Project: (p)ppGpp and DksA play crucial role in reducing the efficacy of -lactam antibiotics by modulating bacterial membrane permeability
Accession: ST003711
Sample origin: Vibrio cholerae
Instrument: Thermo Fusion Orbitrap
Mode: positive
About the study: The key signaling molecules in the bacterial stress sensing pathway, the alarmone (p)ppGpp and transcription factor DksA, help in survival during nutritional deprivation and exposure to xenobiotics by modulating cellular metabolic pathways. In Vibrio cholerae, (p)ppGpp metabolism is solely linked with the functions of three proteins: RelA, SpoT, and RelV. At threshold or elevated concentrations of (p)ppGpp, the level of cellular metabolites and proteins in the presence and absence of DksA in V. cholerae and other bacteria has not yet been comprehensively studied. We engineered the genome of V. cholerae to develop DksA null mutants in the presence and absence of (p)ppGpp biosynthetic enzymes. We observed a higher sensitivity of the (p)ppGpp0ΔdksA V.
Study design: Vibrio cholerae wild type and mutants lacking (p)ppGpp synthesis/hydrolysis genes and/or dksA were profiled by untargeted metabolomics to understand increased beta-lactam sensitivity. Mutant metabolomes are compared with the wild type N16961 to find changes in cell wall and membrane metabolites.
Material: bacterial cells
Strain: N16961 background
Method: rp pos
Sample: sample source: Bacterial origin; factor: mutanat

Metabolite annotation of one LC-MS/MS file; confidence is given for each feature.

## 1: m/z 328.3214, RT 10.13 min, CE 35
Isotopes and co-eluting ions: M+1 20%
57.0700[7] = C4H9+, 58.0653[3], 70.0653[3], 71.0857[3], 86.0605[15] = C4H8NO+, 98.9844[5], 100.0761[22] = C5H10NO+, 106.0653[3], 118.0865[3], 310.3114[100] = C20H40NO+,
328.3221[27] = precursor
-> Likely formula C20H41NO2 ([M+H]+, ion C20H42NO2+). Estimated probability 0.86.

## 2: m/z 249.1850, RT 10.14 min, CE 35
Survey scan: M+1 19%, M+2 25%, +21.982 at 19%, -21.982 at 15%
57.0701[28] = C4H9+, 67.0543[7] = C5H7+, 92.8618[7], 148.1921[7], 193.1225[44] = C12H17O2+, 249.1857[100] = precursor
-> Ion formula C16H25O2+; adduct and structure open. Estimated probability 0.98.
Structure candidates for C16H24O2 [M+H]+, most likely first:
3',5'-Bis(tert-butyl)-4'-hydroxyacetophenone, CC(=O)c1cc(C(C)(C)C)c(O)c(C(C)(C)C)c1 (43%)
2-tert-butyl-5-cyclohexyloxyphenol, CC(C)(C)c1ccc(OC2CCCCC2)cc1O (7%)
4-tert-butyl-3-methoxy-2-(3-methylbut-2-enyl)phenol, COc1c(C(C)(C)C)ccc(O)c1CC=C(C)C (4%)
none of these (46%)

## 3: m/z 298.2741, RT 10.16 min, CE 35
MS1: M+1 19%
55.0546[9] = C4H7+, 57.0702[6] = C4H9+, 69.0703[23] = C5H9+, 71.0859[5] = C5H11+, 76.0398[100] = C2H6NO2+, 83.0860[14] = C6H11+, 85.1017[3], 97.1016[10] = C7H13+, 111.1173[4], 298.2749[6] = precursor
-> Likely formula C18H35NO2 ([M+H]+, ion C18H36NO2+). Class: Carboxylic acids and derivatives. Estimated probability 0.86.
